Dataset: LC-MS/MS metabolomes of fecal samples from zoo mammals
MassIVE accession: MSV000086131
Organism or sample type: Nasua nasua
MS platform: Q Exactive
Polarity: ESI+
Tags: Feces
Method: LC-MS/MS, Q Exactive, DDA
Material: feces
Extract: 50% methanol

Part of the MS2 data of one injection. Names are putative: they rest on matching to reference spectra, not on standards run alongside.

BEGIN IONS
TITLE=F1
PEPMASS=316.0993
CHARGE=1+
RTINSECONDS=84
70.0653 13
83.0104 6 C2H4NaO2+
84.0444 8 C4H6NO+
84.0808 14
90.0552 3
113.0207 7 C3H6NaO3+
116.0708 7
126.0553 2 C6H8NO2+
148.0370 3 C6H7NNaO2+
168.0768 2
169.0606 11
174.9756 7
205.0389 3
208.0577 12 C8H11NNaO4+
209.0560 12
226.0682 50 C8H13NNaO5+
227.0661 12
242.0377 2
244.0789 41 C8H15NNaO6+
270.1443 3
298.0884 9 C11H17NNaO7+
316.1002 100 C11H19NNaO8+ precursor
END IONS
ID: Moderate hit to N-Acetylmuramic Acid, CC(=O)NC1C(O)OC(CO)C(O)C1OC(C)C(=O)O; C11H19NO8 as [M+Na]+. The formula is firmer than the structure.

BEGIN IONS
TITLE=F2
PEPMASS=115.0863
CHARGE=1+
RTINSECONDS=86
56.0498 3 C3H6N+
56.9651 1
58.0654 21 C3H8N+
60.0446 1
69.0700 1
72.9371 1
74.0600 1
87.0552 7 C3H7N2O+
87.0916 14 C4H11N2+
115.0865 100 C5H11N2O+ precursor
END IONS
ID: Likely formula C5H10N2O ([M+H]+, ion C5H11N2O+).
Chance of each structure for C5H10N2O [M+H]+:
  39% 1,3-Dimethyl-2-imidazolidinone, CN1CCN(C)C1=O
  4% 1-methylpiperazin-2-one, CN1CCNCC1=O
  57% other

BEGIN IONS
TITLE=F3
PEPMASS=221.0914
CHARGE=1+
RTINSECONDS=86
130.0651 20 C9H8N+
132.0444 5 C8H6NO+
157.0760 9 C10H9N2+
158.0601 35 C10H8NO+
164.9843 5
175.0866 100 C10H11N2O+
202.9999 5
203.0816 5 C11H11N2O2+
204.0653 4 C11H10NO3+
221.0913 12 C11H13N2O3+ precursor
END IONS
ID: Likely formula C11H12N2O3 ([M+H]+, ion C11H13N2O3+).
Chance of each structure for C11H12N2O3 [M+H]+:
  50% Oxindolylalanine, NC(CC1C(=O)Nc2ccccc21)C(=O)O
  4% O=C(O)C1CC2c3ccccc3NOC2N1
  4% 2-(3-amino-2-oxo-3,4-dihydro-1H-quinolin-4-yl)acetic acid, NC1C(=O)Nc2ccccc2C1CC(=O)O
  3% O=C(O)C1CC2(O)c3ccccc3NC2N1
  39% other

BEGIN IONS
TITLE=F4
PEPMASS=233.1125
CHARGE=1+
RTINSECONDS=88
72.0808 28 C4H10N+
84.0810 7 C5H10N+
86.0964 100 C5H12N+
88.0393 24 C3H6NO2+
100.0756 12 C5H10NO+
118.0861 43 C5H12NO2+
127.0865 15 C6H11N2O+
128.0706 18 C6H10NO2+
133.0345 8
148.9895 11
149.0121 6
151.9766 7
152.0706 22 C8H10NO2+
162.0762 15 C6H12NO4+
164.9844 24
173.0919 11 C7H13N2O3+
187.1077 33 C8H15N2O3+
192.9792 18
198.0759 17 C9H12NO4+
205.0387 11
215.0391 6
215.1026 6 C9H15N2O4+
END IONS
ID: Likely formula C9H16N2O5 ([M+H]+, ion C9H17N2O5+).
Chance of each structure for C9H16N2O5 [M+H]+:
  18% Aspartyl-Valine, CC(C)C(NC(=O)C(N)CC(=O)O)C(=O)O
  82% other

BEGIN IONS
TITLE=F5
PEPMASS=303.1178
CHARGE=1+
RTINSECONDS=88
70.0652 8 C4H8N+
72.0807 4
84.0808 12 C5H10N+
114.0666 4
116.0706 10 C5H10NO2+
176.0703 4 C10H10NO2+
194.0813 18 C10H12NO3+
195.1118 4
212.0912 3
221.0918 11 C11H13N2O3+
239.1023 13 C11H15N2O4+
240.0864 3
257.1129 100 C11H17N2O5+
303.1191 18 C12H19N2O7+ precursor
END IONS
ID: Likely formula C12H18N2O7 ([M+H]+, ion C12H19N2O7+). Likely class: Carboxylic acids and derivatives.
Chance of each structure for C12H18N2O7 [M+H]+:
  8% NC(CCCCN1C(=O)CC(O)(CC(=O)O)C1=O)C(=O)O
  4% 6-amino-4-(2-amino-2-carboxyethyl)-5-oxonon-3-enedioic acid, NC(CC(=CCC(=O)O)C(=O)C(N)CCC(=O)O)C(=O)O
  4% NC(CCCCNC(=O)CC(=CC(=O)O)C(=O)O)C(=O)O (in silico)
  3% NC(CCCCNC(=O)C(=CC(=O)O)CC(=O)O)C(=O)O (in silico)
  81% other

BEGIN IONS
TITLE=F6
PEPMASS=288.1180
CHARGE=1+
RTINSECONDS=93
70.0652 36 C4H8N+
72.0807 4
84.0806 7 C5H10N+
86.0963 4
88.0392 3
116.0706 100 C5H10NO2+
127.0502 12 C5H7N2O2+
145.0607 12 C5H9N2O3+
173.0557 8 C6H9N2O4+
173.0920 22 C7H13N2O3+
175.1191 12
187.1075 3
199.0537 4
224.1031 17 C10H14N3O3+
242.1134 9 C10H16N3O4+
270.1081 3
END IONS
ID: Likely formula C11H17N3O6 ([M+H]+, ion C11H18N3O6+).
Chance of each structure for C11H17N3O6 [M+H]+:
  27% Asp-Gly-Pro, NC(CC(=O)O)C(=O)NCC(=O)N1CCCC1C(=O)O
  9% NC(CC(=O)NCC(=O)N1CCCC1C(=O)O)C(=O)O (in silico)
  64% other

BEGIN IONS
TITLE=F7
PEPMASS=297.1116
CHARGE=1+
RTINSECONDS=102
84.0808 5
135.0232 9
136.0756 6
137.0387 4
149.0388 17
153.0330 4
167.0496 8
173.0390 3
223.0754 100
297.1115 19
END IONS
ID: Not annotated.

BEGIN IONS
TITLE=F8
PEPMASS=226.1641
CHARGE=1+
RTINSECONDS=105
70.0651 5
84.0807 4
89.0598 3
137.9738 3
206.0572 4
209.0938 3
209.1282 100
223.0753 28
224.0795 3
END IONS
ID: No confident match or formula.

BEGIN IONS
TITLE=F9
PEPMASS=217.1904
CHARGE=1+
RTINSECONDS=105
70.0650 3
84.0807 90 C5H10N+
86.0962 4
88.1120 7 C5H14N+
112.0756 5 C6H10NO+
129.1021 23 C6H13N2O+
130.0862 100 C6H12NO2+
131.0013 3
147.1128 9 C6H15N2O2+
149.0122 6
154.1225 3
172.1694 15 C10H22NO+
177.0067 5
217.1908 70 C11H25N2O2+ precursor
END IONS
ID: Likely formula C11H24N2O2 ([M+H]+, ion C11H25N2O2+).
Chance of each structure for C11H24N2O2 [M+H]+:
  28% CCCC(C)NC(CCCCN)C(=O)O
  20% 2-amino-6-(pentan-2-ylamino)hexanoic acid, CCCC(C)NCCCCC(N)C(=O)O
  52% other

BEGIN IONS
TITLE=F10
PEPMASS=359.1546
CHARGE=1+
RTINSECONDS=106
70.0652 67 C4H8N+
84.0809 5 C5H10N+
116.0705 12 C5H10NO2+
145.0608 7 C5H9N2O3+
155.0815 5 C7H11N2O2+
173.0557 7 C6H9N2O4+
173.0919 4 C7H13N2O3+
187.1077 100 C8H15N2O3+
224.1028 19 C10H14N3O3+
252.0972 7 C11H14N3O4+
END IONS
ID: Likely formula C14H22N4O7 ([M+H]+, ion C14H23N4O7+).
Chance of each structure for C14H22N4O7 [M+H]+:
  20% CC(NC(=O)C1CCCN1C(=O)CNC(=O)C(N)CC(=O)O)C(=O)O (in silico)
  80% other

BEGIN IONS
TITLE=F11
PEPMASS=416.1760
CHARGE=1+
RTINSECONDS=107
70.0652 100 C4H8N+
101.0708 3
115.0865 16 C5H11N2O+
116.0705 7 C5H10NO2+
127.0501 5 C5H7N2O2+
127.0866 5 C6H11N2O+
129.1021 4 C6H13N2O+
141.1020 16 C7H13N2O+
145.0607 7 C5H9N2O3+
155.0814 8 C7H11N2O2+
169.0970 40 C8H13N2O2+
173.0556 9 C6H9N2O4+
224.1027 22 C10H14N3O3+
226.1184 5 C10H16N3O3+
235.0259 11
244.1289 54 C10H18N3O4+
252.0974 21 C11H14N3O4+
270.1082 14 C11H16N3O5+
295.1393 6
301.1495 4
313.1490 6 C13H21N4O5+
341.1451 5 C14H21N4O6+
END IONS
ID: Likely formula C16H25N5O8 ([M+H]+, ion C16H26N5O8+).
Chance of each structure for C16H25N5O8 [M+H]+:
  17% CC(NC(=O)C1CCCN1C(=O)CNC(=O)C(N)CC(=O)O)C(=O)NCC(=O)O (in silico)
  83% other

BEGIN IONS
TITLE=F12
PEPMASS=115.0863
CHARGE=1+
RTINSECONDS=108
56.0498 3 C3H6N+
56.9651 1
58.0654 20 C3H8N+
72.9372 1
87.0552 1
87.0916 14 C4H11N2+
115.0865 100 C5H11N2O+ precursor
END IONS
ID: Composition C5H11N2O+; not identified further. Possibly formed in the source.

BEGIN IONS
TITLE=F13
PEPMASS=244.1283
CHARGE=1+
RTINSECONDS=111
58.0654 6 C3H8N+
70.0652 18 C4H8N+
71.0492 3
72.0808 3
84.0808 23 C5H10N+
86.0965 7 C5H12N+
100.0757 5 C5H10NO+
127.0865 14 C6H11N2O+
128.0818 4 C5H10N3O+
129.1024 4 C6H13N2O+
155.0812 6 C7H11N2O2+
163.0863 4
180.1133 12 C9H14N3O+
181.0971 4
187.1073 6 C8H15N2O3+
197.1401 5
198.1237 100 C9H16N3O2+
202.9998 3
203.0907 7
221.0115 4
221.0866 15
244.1290 74 C10H18N3O4+ precursor
END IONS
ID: Composition C10H18N3O4+; not identified further. Possibly an in-source product of F11.

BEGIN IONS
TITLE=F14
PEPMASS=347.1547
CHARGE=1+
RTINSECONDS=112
70.0653 6 C4H8N+
72.0808 100 C4H10N+
84.0810 12 C5H10N+
86.0964 6 C5H12N+
88.0393 6 C3H6NO2+
116.0704 8 C5H10NO2+
118.0863 13 C5H12NO2+
127.0503 22 C5H7N2O2+
129.1022 26 C6H13N2O+
130.0863 5 C6H12NO2+
145.0605 12 C5H9N2O3+
147.1128 4 C6H15N2O2+
173.0558 25 C6H9N2O4+
173.1287 5 C8H17N2O2+
175.1076 37 C7H15N2O3+
185.0550 9 C7H9N2O4+
187.1077 9 C8H15N2O3+
226.1186 16 C10H16N3O3+
230.0771 7 C8H12N3O5+
265.1296 5 C12H17N4O3+
272.1224 4
283.1402 19 C12H19N4O4+
END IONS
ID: Likely formula C13H22N4O7 ([M+H]+, ion C13H23N4O7+).
Chance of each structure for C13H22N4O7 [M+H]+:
  17% CC(C)C(NC(=O)CNC(=O)C(CC(=O)O)NC(=O)CN)C(=O)O (in silico)
  83% other

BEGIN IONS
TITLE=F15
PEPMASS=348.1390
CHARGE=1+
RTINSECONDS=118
70.0290 17 C3H4NO+
70.0651 10 C4H8N+
72.0808 100 C4H10N+
84.0808 11 C5H10N+
86.0964 36 C5H12N+
88.0393 24 C3H6NO2+
118.0863 34 C5H12NO2+
127.0505 13 C5H7N2O2+
129.1022 12 C6H13N2O+
130.0497 15 C5H8NO3+
158.0449 25 C6H8NO4+
173.0553 14 C6H9N2O4+
175.1075 15 C7H15N2O3+
180.0117 14
185.0556 58 C7H9N2O4+
187.1077 37 C8H15N2O3+
201.1226 12 C9H17N2O3+
203.0660 21 C7H11N2O5+
215.1389 10 C10H19N2O3+
217.0810 13 C8H13N2O5+
231.0611 30 C8H11N2O6+
233.1135 23 C9H17N2O5+
END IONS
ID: Likely formula C13H21N3O8 ([M+H]+, ion C13H22N3O8+).
Chance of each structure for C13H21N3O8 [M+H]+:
  47% Asp-Asp-Val, CC(C)C(NC(=O)C(CC(=O)O)NC(=O)C(N)CC(=O)O)C(=O)O
  53% other

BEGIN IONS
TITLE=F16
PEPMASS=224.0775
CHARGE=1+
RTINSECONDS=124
58.0654 6
60.0810 4
84.0807 4 C5H10N+
93.0698 7
113.9636 4
121.0648 7
141.9588 5
149.0121 3
159.9693 5
165.0546 22
178.0723 100 C7H8N5O+
182.9503 9
183.0512 11 C6H7N4O3+
206.0931 5
224.0777 27 C8H10N5O3+ precursor
END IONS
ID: Likely formula C8H9N5O3 ([M+H]+, ion C8H10N5O3+).
Chance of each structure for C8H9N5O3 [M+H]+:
  49% 2-[(6-oxo-1,7-dihydropurin-2-yl)amino]propanoic acid, CC(Nc1nc2nc[nH]c2c(=O)[nH]1)C(=O)O
  8% N2-Carboxyethyl-guanine, O=C(O)CCNc1nc2nc[nH]c2c(=O)[nH]1
  43% other

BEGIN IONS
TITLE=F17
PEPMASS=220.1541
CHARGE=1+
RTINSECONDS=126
72.0808 3 C4H10N+
84.0808 32 C5H10N+
85.0648 18
86.0963 3
90.0549 11
102.0549 5
102.0912 14 C5H12NO+
117.0546 4
148.0968 8
156.1018 6 C8H14NO2+
158.1178 4 C8H16NO2+
174.1125 83 C8H16NO3+
174.1487 100 C9H20NO2+
202.1436 3 C10H20NO3+
220.1542 53 C10H22NO4+ precursor
END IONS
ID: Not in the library, but it fragments like a known compound (CC(C)C(NC(C)C(O)O)C(=O)O) offset by +28.0313 = +C2H4. 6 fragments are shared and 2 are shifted. Likely C10H21NO4, observed as [M+H]+. The formula is firmer than the structure.

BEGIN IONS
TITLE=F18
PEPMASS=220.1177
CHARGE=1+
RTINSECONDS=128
70.0652 4 C4H8N+
72.0808 7 C4H10N+
84.0808 50 C5H10N+
85.0648 19 C5H9O+
86.0962 4 C5H12N+
90.0550 13 C3H8NO2+
102.0553 5 C4H8NO2+
102.0913 18 C5H12NO+
117.0546 3
120.0807 5 C8H10N+
130.0862 4
148.0969 11 C6H14NO3+
156.1019 8 C8H14NO2+
174.1125 100 C8H16NO3+
174.1487 91
184.0968 4
202.0172 6
220.1172 8 C9H18NO5+ precursor
END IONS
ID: Likely formula C9H17NO5 ([M+H]+, ion C9H18NO5+). Likely class: Carboxylic acids and derivatives.
Chance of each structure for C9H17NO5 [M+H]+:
  14% CC(CO)CC(NC(=O)C(C)O)C(=O)O (in silico)
  86% other

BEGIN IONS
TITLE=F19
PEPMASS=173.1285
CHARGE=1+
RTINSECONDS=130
72.0808 16 C4H10N+
84.0807 4
90.9032 4
112.0280 6
113.1072 7 C6H13N2+
113.9635 4
114.0913 100 C6H12NO+
116.0707 3
131.1178 69 C6H15N2O+
131.9297 14
140.0410 6
149.0121 3
149.9403 24
150.0141 6
173.1283 20 C8H17N2O2+ precursor
END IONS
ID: [M+H]+ of C8H16N2O2. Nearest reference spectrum N-(4-acetamidobutyl)acetamide, CC(=O)NCCCCNC(C)=O; the fit is partial, so an isomer is as likely.

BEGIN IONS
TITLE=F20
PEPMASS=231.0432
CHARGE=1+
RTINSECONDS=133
72.0807 3
84.0807 7 C5H10N+
85.0647 9 C5H9O+
86.0963 10
96.0443 15 C5H6NO+
105.0446 3
114.0661 65
124.0392 100 C6H6NO2+
126.0913 8
149.0708 9 C8H9N2O+
184.0964 5
189.1234 4
213.0326 33 C8H9N2O3S+
231.0431 49 C8H11N2O4S+ precursor
END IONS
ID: Likely formula C8H10N2O4S ([M+H]+, ion C8H11N2O4S+).
Chance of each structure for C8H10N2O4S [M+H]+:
  22% O=C(NCCS(=O)(=O)O)c1ccccn1 (in silico)
  78% other

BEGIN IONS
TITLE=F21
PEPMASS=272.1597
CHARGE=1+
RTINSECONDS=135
70.0652 53 C4H8N+
72.0808 22 C4H10N+
84.0807 25 C5H10N+
86.0964 16 C5H12N+
110.0714 5 C5H8N3+
116.0705 19 C5H10NO2+
127.0501 5 C5H7N2O2+
127.0865 100 C6H11N2O+
128.0707 5 C6H10NO2+
129.1022 6 C6H13N2O+
130.0865 5 C6H12NO2+
155.0814 54 C7H11N2O2+
173.0920 14 C7H13N2O3+
175.1189 9
183.1121 7 C9H15N2O2+
197.0919 85 C9H13N2O3+
200.1387 5 C9H18N3O2+
215.1389 19 C10H19N2O3+
226.0846 5
226.1180 17 C10H16N3O3+
226.1526 5
272.1629 13 C12H22N3O4+ precursor
END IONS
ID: Likely formula C12H21N3O4 ([M+H]+, ion C12H22N3O4+).

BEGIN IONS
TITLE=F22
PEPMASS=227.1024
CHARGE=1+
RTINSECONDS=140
70.0652 97 C4H8N+ pyrrolinium (proline/pyrrolidine immonium)
84.0443 46 C4H6NO+ (*C1CCC(=O)N1)
84.0807 23 C5H10N+
86.0963 4 C5H12N+
110.0712 5
116.0705 76 C5H10NO2+
156.0764 4
167.0813 4
181.0969 79 C9H13N2O2+
181.1326 15
209.0916 100 C10H13N2O3+
227.1027 19 C10H15N2O4+ precursor
END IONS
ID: PyroGlu-Pro, C10H14N2O4, [M+H]+, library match (level 2). SMILES O=C1CCC(C(=O)N2CCCC2C(=O)O)N1

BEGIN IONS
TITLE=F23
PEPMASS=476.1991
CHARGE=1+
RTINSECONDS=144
70.0287 3
70.0651 13 C4H8N+
72.0808 4 C4H10N+
84.0806 5 C5H10N+
86.0600 6 C4H8NO+
86.0963 100 C5H12N+
110.0713 3
116.0705 3
127.0501 5 C5H7N2O2+
143.1176 5 C7H15N2O+
145.0606 6 C5H9N2O3+
173.0556 12 C6H9N2O4+
189.0866 16 C7H13N2O4+
190.0905 8
191.0661 8 C6H11N2O5+
201.1232 6 C9H17N2O3+
229.1180 8 C10H17N2O4+
240.1338 8 C11H18N3O3+
241.1168 3
258.1442 7 C11H20N3O4+
286.1394 4
END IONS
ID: Likely formula C18H29N5O10 ([M+H]+, ion C18H30N5O10+). Likely class: Polypeptides.

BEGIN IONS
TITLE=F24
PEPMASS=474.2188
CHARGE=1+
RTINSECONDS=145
70.0652 7 C4H8N+
84.0808 4
86.0600 19 C4H8NO+
86.0963 35 C5H12N+
189.0867 100 C7H13N2O4+
END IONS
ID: Composition C19H32N5O9+; not identified further.

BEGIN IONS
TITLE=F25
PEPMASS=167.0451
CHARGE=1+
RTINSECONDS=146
84.9596 4
120.0806 3
140.0340 53 C6H6NO3+
167.0449 100 C7H7N2O3+ precursor
END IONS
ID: Likely formula C7H6N2O3 ([M+H]+, ion C7H7N2O3+).
Chance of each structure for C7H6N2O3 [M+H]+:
  12% 6-carbamoylpyridine-2-carboxylic acid, NC(=O)c1cccc(C(=O)O)n1
  8% 2-carbamoylpyridine-4-carboxylic acid, NC(=O)c1cc(C(=O)O)ccn1
  80% other
